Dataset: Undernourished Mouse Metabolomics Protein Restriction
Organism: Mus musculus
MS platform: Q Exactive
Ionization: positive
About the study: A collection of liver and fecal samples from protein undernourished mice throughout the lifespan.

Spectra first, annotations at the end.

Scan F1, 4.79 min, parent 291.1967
over 50%: 81.0701 [C6H9+],291.1957 [C18H27O3+ (precursor)]
10 to 50%: 55.0182 [C3H3O+],55.0545 [C4H7+],57.0340 [C3H5O+],67.0545 [C5H7+],69.0337 [C4H5O+],69.0701 [C5H9+],79.0545 [C6H7+],81.0336 [C5H5O+],83.0494 [C5H7O+],83.0859 [C6H11+],91.0544 [C7H7+],93.0701 [C7H9+],95.0857 [C7H11+],105.0700 [C8H9+],107.0495 [C7H7O+],107.0859 [C8H11+],109.0652 [C7H9O+],109.1011 [C8H13+],119.0858 [C9H11+],121.0652 [C8H9O+],121.1014 [C9H13+],123.0808 [C8H11O+],131.0857 [C10H11+],133.1019 [C10H13+],135.0806 [C9H11O+],145.1017 [C11H13+],147.0813 [C10H11O+],147.1171 [C11H15+],149.0963 [C10H13O+],157.1021 [C12H13+],273.1867 [C18H25O2+ loss of H2O]
up to 10%: 95.0493 [C6H7O+],117.0700 [C9H9+],219.1385
Scan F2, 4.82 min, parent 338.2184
over 50%: 81.0701 [C6H9+],141.1277 [C9H17O+]
10 to 50%: 55.0546 [C4H7+],67.0544 [C5H7+],69.0338 [C4H5O+],69.0702 [C5H9+],71.0492 [C4H7O+],71.0857 [C5H11+],95.0859 [C7H11+],97.0288 [C5H5O2+],113.0965 [C7H13O+],123.1171 [C9H15+],127.0395 [C6H7O3+],139.1119 [C9H15O+],159.1383 [C9H19O2+],187.1329 [C10H19O3+],243.1608
up to 10%: 57.0338 [C3H5O+],57.0702 [C4H9+],79.0545 [C6H7+],81.0335 [C5H5O+],83.0491 [C5H7O+],85.0284 [C4H5O2+],97.0649 [C6H9O+],97.1017 [C7H13+],99.0444 [C5H7O2+],99.0808 [C6H11O+],101.0600 [C5H9O2+],123.0809 [C8H11O+],145.0498 [C6H9O4+],201.1488 [C11H21O3+],220.0806,255.1587 [C14H23O4+ loss of CH9NO3],267.1585 [C15H23O4+ loss of H9NO3],321.8484,332.2579
Scan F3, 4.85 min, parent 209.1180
over 50%: 83.0493 [C5H7O+],111.0443 [C6H7O2+ loss of C6H10O]
10 to 50%: 55.0182 [C3H3O+],55.0546 [C4H7+],67.0544 [C5H7+],79.0543 [C6H7+],81.0701 [C6H9+],91.0545 [C7H7+],93.0701 [C7H9+],95.0492 [C6H7O+],97.0651 [C6H9O+],107.0856 [C8H11+],111.0806 [C7H11O+ loss of C5H6O2],121.0651 [C8H9O+ loss of C4H8O2],121.1016 [C9H13+ loss of C3H4O3],123.0806 [C8H11O+ loss of C4H6O2],131.0857 [C10H11+ loss of C2H6O3],135.1172 [C10H15+ loss of C2H2O3],145.1014 [C11H13+ loss of CH2O2 + H2O],149.0602 [C9H9O2+ loss of C3H8O],149.0962 [C10H13O+ loss of C2H4O2],153.1277 [C10H17O+ loss of C2O2],163.1122 [C11H15O+ loss of CH2O2],173.0964 [C12H13O+ loss of 2 H2O],181.1226 [C11H17O2+ loss of CO],191.1072 [C12H15O2+ loss of H2O],209.1177 [C12H17O3+ (precursor)]
up to 10%: 71.0494 [C4H7O+],95.0856 [C7H11+],99.0443 [C5H7O2+],105.0703 [C8H9+],106.0413,107.0492 [C7H7O+],109.1015 [C8H13+],119.0856 [C9H11+ loss of C3H6O3],125.0598 [C7H9O2+ loss of C5H8O]
Scan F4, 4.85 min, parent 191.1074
over 50%: 163.1121 [C11H15O+ loss of CO],191.1071 [C12H15O2+ (precursor)]
10 to 50%: 67.0544 [C5H7+],79.0544 [C6H7+],81.0700 [C6H9+],91.0545 [C7H7+],93.0701 [C7H9+ loss of C5H6O2],105.0700 [C8H9+ loss of C4H6O2],107.0857 [C8H11+ loss of C4H4O2],117.0701 [C9H9+ loss of C3H6O2],119.0859 [C9H11+ loss of C3H4O2],121.1015 [C9H13+ loss of C3H2O2],131.0858 [C10H11+ loss of C2H4O2],135.1172 [C10H15+ loss of C2O2],145.1015 [C11H13+ loss of CH2O2],149.0968 [C10H13O+ loss of C2H2O],173.0969 [C12H13O+ loss of H2O]
up to 10%: 55.0182 [C3H3O+],55.0545 [C4H7+],83.9143,95.0495 [C6H7O+ loss of C6H8O],97.0649 [C6H9O+ loss of C6H6O],103.0547 [C8H7+ loss of C4H8O2],104.9760,109.0653 [C7H9O+ loss of C5H6O],111.0442 [C6H7O2+ loss of C6H8],117.0869,121.0649 [C8H9O+ loss of C4H6O],129.0709 [C10H9+ loss of C2H6O2],129.8988,133.0646 [C9H9O+ loss of C3H6O],133.1013 [C10H13+ loss of C2H2O2],135.0806 [C9H11O+ loss of C3H4O],145.0648 [C10H9O+ loss of C2H6O],147.1174 [C11H15+ loss of CO2],155.0856 [C12H11+ loss of 2 H2O]
Scan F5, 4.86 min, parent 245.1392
over 50%: 111.0443 [C6H7O2+],181.1226 [C11H17O2+ loss of CH2O2 + H2O],191.1071 [C12H15O2+ loss of 3 H2O],227.1282 [C12H19O4+ loss of H2O]
10 to 50%: 55.0182 [C3H3O+],55.0547 [C4H7+],67.0545 [C5H7+],79.0544 [C6H7+],81.0701 [C6H9+],83.0493 [C5H7O+],83.0857 [C6H11+],93.0701 [C7H9+],107.0858 [C8H11+],109.1015 [C8H13+],111.0807 [C7H11O+],121.1014 [C9H13+],135.1171 [C10H15+],145.1015 [C11H13+],153.1278 [C10H17O+ loss of C2H4O4],163.1121 [C11H15O+ loss of CH6O4],209.1178 [C12H17O3+ loss of 2 H2O]
up to 10%: 69.0701 [C5H9+],71.0492 [C4H7O+],85.0285,85.0649 [C5H9O+],91.0544 [C7H7+],95.0856 [C7H11+],97.0650 [C6H9O+],97.1014 [C7H13+],99.0442 [C5H7O2+],107.0494 [C7H7O+],119.0859 [C9H11+],131.0861 [C10H11+],147.1168 [C11H15+ loss of CH6O5],149.0965 [C10H13O+ loss of C2H8O4],173.0967 [C12H13O+ loss of H8O4]
Scan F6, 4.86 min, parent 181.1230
over 50%: 83.0492 [C5H7O+ loss of C6H10O],93.0700 [C7H9+ loss of C4H8O2],111.0807 [C7H11O+ loss of C4H6O],123.0808 [C8H11O+ loss of C3H6O],181.1225 [C11H17O2+ (precursor)]
10 to 50%: 55.0183 [C3H3O+],55.0547 [C4H7+],67.0545 [C5H7+],71.0493 [C4H7O+],79.0543 [C6H7+],81.0700 [C6H9+],91.0544 [C7H7+ loss of C4H10O2],95.0493 [C6H7O+ loss of C5H10O],95.0857 [C7H11+ loss of C4H6O2],97.0650 [C6H9O+ loss of C5H8O],107.0857 [C8H11+ loss of C3H6O2],116.9721,117.0702 [C9H9+ loss of C2H8O2],119.0857 [C9H11+ loss of C2H6O2],121.1016 [C9H13+ loss of C2H4O2],135.1168 [C10H15+ loss of CH2O2],145.1015 [C11H13+ loss of 2 H2O],153.1277 [C10H17O+ loss of CO],163.1122 [C11H15O+ loss of H2O]
up to 10%: 69.0700 [C5H9+],81.0335 [C5H5O+],83.0856 [C6H11+ loss of C5H6O2],85.0650 [C5H9O+ loss of C6H8O],99.0804 [C6H11O+ loss of C5H6O],105.0702 [C8H9+ loss of C3H8O2],107.0497 [C7H7O+ loss of C4H10O],111.0441 [C6H7O2+ loss of C5H10],111.9685,121.0650 [C8H9O+ loss of C3H8O],135.0807 [C9H11O+ loss of C2H6O],137.0603 [C8H9O2+ loss of C3H8]
Scan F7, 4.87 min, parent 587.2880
over 50%: 343.1656 [C19H23N2O4+]
10 to 50%: 136.0760 [C8H10NO+],164.0709 [C9H10NO2+],587.2870 [C33H39N4O6+ (precursor)]
up to 10%: 86.0964,180.1026 [C10H14NO2+],211.1239 [C14H15N2+],225.1389 [C15H17N2+],269.1302,283.1448 [C17H19N2O2+],464.2191 [C26H30N3O5+],465.2246
Scan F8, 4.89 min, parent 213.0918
over 50%: 91.0544 [C7H7+],119.0495 [C8H7O+ loss of C6H6O],213.0914 [C14H13O2+ (precursor)]
10 to 50%: 107.0494 [C7H7O+],137.0601 [C8H9O2+ loss of C6H4]
up to 10%: 65.0388,67.0545,79.0545,88.0758,95.0494 [C6H7O+],129.0702 [C10H9+ loss of C4H4O2],142.0781,144.0574,152.0625,157.0652 [C11H9O+ loss of C3H4O],157.1020,165.0700 [C13H9+ loss of CH4O2],167.0858 [C13H11+ loss of CH2O2],169.0652,170.0731,171.0809,185.0966 [C13H13O+ loss of CO],195.0807 [C14H11O+ loss of H2O],198.0676
Scan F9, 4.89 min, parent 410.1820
over 50%: 107.0494 [C7H7O+]
10 to 50%: 119.0494 [C8H7O+],213.0914 [C14H13O2+]
up to 10%: 79.0543,91.0543 [C7H7+],137.0600
Scan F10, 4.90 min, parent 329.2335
over 50%: 67.0545 [C5H7+],79.0543 [C6H7+],81.0701 [C6H9+],93.0701 [C7H9+],125.0964 [C8H13O+],275.2013 [C18H27O2+ loss of 3 H2O],293.2119 [C18H29O3+ loss of 2 H2O]
10 to 50%: 55.0546 [C4H7+],57.0339 [C3H5O+],69.0701 [C5H9+],71.0491 [C4H7O+],83.0493 [C5H7O+],83.0857 [C6H11+],91.0545 [C7H7+],95.0856 [C7H11+],97.0650 [C6H9O+],99.0808 [C6H11O+],105.0703 [C8H9+],107.0859 [C8H11+],109.0652 [C7H9O+],109.1014 [C8H13+],111.0806 [C7H11O+],119.0859 [C9H11+],121.1012 [C9H13+],123.0807 [C8H11O+],127.0755 [C7H11O2+],131.0860 [C10H11+],133.1015 [C10H13+],145.1017 [C11H13+],147.1174 [C11H15+],149.0967 [C10H13O+],159.1179 [C12H15+],161.1326 [C12H17+],189.1278,207.1380,311.2230 [C18H31O4+ loss of H2O]
Scan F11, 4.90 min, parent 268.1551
over 50%: 147.1171 [C11H15+]
10 to 50%: 57.0339 [C3H5O+],76.0395 [C2H6NO2+],91.0545 [C7H7+],105.0702 [C8H9+],119.0859 [C9H11+],133.1012 [C10H13+],137.0964 [C9H13O+],175.1118 [C12H15O+ loss of C2H7NO3],193.1228 [C12H17O2+ loss of C2H5NO2],212.1282 [C11H18NO3+ loss of C3H4O],268.1545 [C14H22NO4+ (precursor)]
up to 10%: 55.0546,67.0545 [C5H7+],69.0701,79.0544 [C6H7+],81.0701 [C6H9+],93.0700 [C7H9+],95.0493,95.0861,106.0371,107.0496,107.0855,117.0702,131.0858 [C10H11+],165.1283,250.1441 [C14H20NO3+ loss of H2O]
Scan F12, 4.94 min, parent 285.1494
over 50%: 107.0494 [C7H7O+ (piece *Cc1cccc(O)c1)]
10 to 50%: 121.0651 [C8H9O+],133.0651 [C9H9O+],147.0808 [C10H11O+],159.0808 [C11H11O+],267.1385 [C18H19O2+ loss of H2O]
up to 10%: 76.0394,79.0544 [C6H7+],91.0545 [C7H7+ benzyl/tropylium],93.0701,105.0702 [C8H9+],119.0860 [C9H11+],131.0860 [C10H11+],133.1013,135.0806 [C9H11O+],145.0651 [C10H9O+],147.1173,173.0962 [C12H13O+],175.1121
Scan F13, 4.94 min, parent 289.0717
over 50%: 153.0186 [C7H5O4+],289.0710 [C15H13O6+ (precursor)]
10 to 50%: 135.0445 [C8H7O2+],145.0291 [C9H5O2+],163.0394 [C9H7O3+]
up to 10%: 55.0183,55.0546,61.0090,63.9099,67.0182 [C4H3O+],67.0545,69.0338 [C4H5O+],72.0810,79.0544,81.0702,93.0704,95.0860,97.0651,105.0706,107.0494 [C7H7O+],107.0861,117.0338 [C8H5O+],119.0860,123.0445 [C7H7O2+],123.0806,133.1023,135.0803,137.0601,137.0957,139.0397 [C7H7O3+],165.2022,171.0298,179.0345 [C9H7O4+],229.1242,236.1356,271.2071
Scan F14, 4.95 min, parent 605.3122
over 50%: 107.0494 [C7H7O+]
10 to 50%: 133.0651 [C9H9O+],147.0808 [C10H11O+],159.0810 [C11H11O+],267.1383 [C18H19O2+]
up to 10%: 105.0702,119.0857,121.0651 [C8H9O+],135.0805 [C9H11O+],145.0651,173.0967 [C12H13O+],285.1494 [C18H21O3+]
Scan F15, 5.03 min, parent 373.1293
over 50%: 151.0394 [C8H7O3+],178.0629 [C10H10O3+•]
10 to 50%: 79.0544 [C6H7+],107.0495 [C7H7O+],135.0441 [C8H7O2+],147.0442 [C9H7O2+],153.0549 [C8H9O3+],177.0549 [C10H9O3+],195.0652 [C10H11O4+],196.0736 [C10H12O4+•]
up to 10%: 55.0182 [C3H3O+],67.0544 [C5H7+],71.0129 [C3H3O2+],81.0700 [C6H9+],91.0543 [C7H7+],93.0696 [C7H9+],95.0494 [C6H7O+],97.0649 [C6H9O+],103.0545 [C8H7+],105.0701 [C8H9+],109.0647 [C7H9O+],109.1013 [C8H13+],121.0653 [C8H9O+],123.0444 [C7H7O2+],125.0600 [C7H9O2+],131.0493 [C9H7O+],137.0598 [C8H9O2+],146.0370,149.0598 [C9H9O2+],150.0677,161.0611,165.0549 [C9H9O3+],167.0713 [C9H11O3+],179.0704 [C10H11O3+],203.0702 [C12H11O3+],221.0809 [C12H13O4+]
Scan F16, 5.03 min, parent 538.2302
over 50%: 71.0493 [C4H7O+],85.0286 [C4H5O2+],105.0337 [C7H5O+],267.0867 [C13H15O6+]
10 to 50%: 97.0286 [C5H5O2+],129.0549 [C6H9O3+],147.0656 [C6H11O4+]
up to 10%: 53.0390,57.0338 [C3H5O+],69.0337 [C4H5O+],79.0543,81.0337,83.0493 [C5H7O+],91.0544 [C7H7+],99.0443,111.0443 [C6H7O2+],123.0443 [C7H7O2+],127.0392 [C6H7O3+],145.0498 [C6H9O4+],164.0922 [C6H14NO4+],249.0763 [C13H13O5+]
Scan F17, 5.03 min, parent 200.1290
over 50%: 55.0546 [C4H7+],76.0395 [C2H6NO2+],97.1014 [C7H13+]
10 to 50%: 55.9348,67.0545 [C5H7+],69.0701 [C5H9+],81.0700 [C6H9+],83.0857 [C6H11+],125.0964 [C8H13O+ loss of C2H5NO2],128.9511,146.9616,200.1285 [C10H18NO3+ (precursor)]
up to 10%: 55.0182 [C3H3O+],69.0337 [C4H5O+],72.9373,74.0966,79.0543 [C6H7+],83.0494 [C5H7O+],88.9687,90.9479,107.0856 [C8H11+ loss of C2H7NO3],107.9508,135.9458,153.9564,154.1223 [C9H16NO+ loss of CH2O2],158.9617,176.9725
Scan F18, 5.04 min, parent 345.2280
over 50%: 291.1959 [C18H27O3+ loss of 3 H2O]
10 to 50%: 55.0547 [C4H7+],57.0338 [C3H5O+],67.0545 [C5H7+],79.0544 [C6H7+],81.0701 [C6H9+],93.0701 [C7H9+],95.0494 [C6H7O+],95.0858 [C7H11+],97.0650 [C6H9O+],99.0806 [C6H11O+],107.0495 [C7H7O+],107.0856 [C8H11+],109.0649 [C7H9O+],119.0859 [C9H11+],123.0807 [C8H11O+],125.0963 [C8H13O+],137.0600 [C8H9O2+],149.0961 [C10H13O+],273.1851 [C18H25O2+ loss of H8O4],309.2053
up to 10%: 55.0183 [C3H3O+],69.0701 [C5H9+],71.0493 [C4H7O+],83.0856 [C6H11+],91.0544 [C7H7+],97.1015 [C7H13+],105.0701 [C8H9+],109.1014 [C8H13+],121.0653 [C8H9O+],121.1014 [C9H13+],127.0759 [C7H11O2+],131.0857 [C10H11+],135.0805 [C9H11O+],239.1142,327.2181 [C18H31O5+ loss of H2O]

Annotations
F1 (291.1967): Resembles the [M+H-H2O]+ spectrum of FA 18:3;O2 (m/z 293.2111); the precursor differs by -H2. Ion formula C18H27O3+. Treat the relationship as a lead only.
F2 (338.2184): C15H32NO7+; most likely C15H28O7 as [M+NH4]+. No structure assigned. (p = 0.93)
F3 (209.1180): Composition C12H17O3+; not identified further. May be an in-source fragment.
F4 (191.1074): Composition C12H15O2+; not identified further. (p = 1.00)
F5 (245.1392): C12H21O5+; most likely C12H20O5 as [M+H]+. No structure assigned. (p = 0.97).
Ranked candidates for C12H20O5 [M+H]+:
- 4-Oxododecanedioic acid, O=C(O)CCCCCCCC(=O)CCC(=O)O 0.18
- not listed 0.82
F6 (181.1230): Composition C11H17O2+; not identified further. (p = 1.00)
F7 (587.2880): C33H39N4O6+; most likely C33H38N4O6 as [M+H]+. No structure assigned. Likely class: Tetrapyrroles and derivatives. (p = 0.94).
Ranked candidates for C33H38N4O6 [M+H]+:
- C=CC1=C(C)C(Cc2[nH]c(C=C3N=C(CC4NC(=O)C(C)=C4C=C)C(C)=C3CCC(=O)O)c(CCC(=O)O)c2C)NC1=O (in silico) 0.13
- not listed 0.87
F8 (213.0918): Composition C14H13O2+; not identified further. (p = 1.00)
F9 (410.1820): C20H28NO8+; most likely C20H24O8 as [M+NH4]+. No structure assigned. (p = 0.99)
F10 (329.2335): Composition C18H33O5+; not identified further.
F11 (268.1551): Composition C14H22NO4+; not identified further. Likely class: Carboxylic acids and derivatives. (p = 0.99)
F12 (285.1494): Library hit: Enterodiol; C18H22O4; [M+H-H2O]+; OCC(Cc1cccc(O)c1)C(CO)Cc1cccc(O)c1. Compound class: Lignans, neolignans and related compounds / Dibenzylbutane lignans.
F13 (289.0717): Formula C15H12O6, ion [M+H]+. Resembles Eriodictyol (O=C1CC(c2ccc(O)c(O)c2)Oc2cc(O)cc(O)c21) but not peak for peak; possibly an isomer. The spectrum does not separate it from O=C1c2cc(O)cc(O)c2OCC1c1ccc(O)c(O)c1.
F14 (605.3122): Composition C36H45O8+; not identified further. Likely class: Dibenzylbutane lignans. (p = 1.00).
Ranked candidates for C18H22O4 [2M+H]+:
- Enterodiol, OCC(Cc1cccc(O)c1)C(CO)Cc1cccc(O)c1 0.30
- not listed 0.70
F15 (373.1293): Tentative composition C20H21O7+. (p = 0.69)
F16 (538.2302): C26H36NO11+; most likely C26H32O11 as [M+NH4]+. No structure assigned. (p = 1.00)
F17 (200.1290): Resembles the [M+H-H2O]+ spectrum of 3-hydroxynonanoyl glycine (CCCCCCC(O)CC(=O)NCC(=O)O, m/z 214.1438); the precursor differs by -CH2. Ion formula C10H18NO3+. The link is tentative.
F18 (345.2280): C18H33O6+; most likely C18H32O6 as [M+H]+. No structure assigned.
Ranked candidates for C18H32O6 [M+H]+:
- delta14-10-PhytoF, CCC(O)C=CC1OC(C(O)CCCCCCCC(=O)O)CC1O 0.07
- FA 18:2+4O, CCC(O)C1CC(O)C(C=CC(O)CCCCCCCC(=O)O)O1 0.06
- delta10-13-PhytoF, CCC1OC(C(O)C=CC(O)CCCCCCCC(=O)O)CC1O 0.04
- delta14-9-PhytoF, CCC(O)C=CC(O)C1CC(O)C(CCCCCCCC(=O)O)O1 0.04
- not listed 0.79
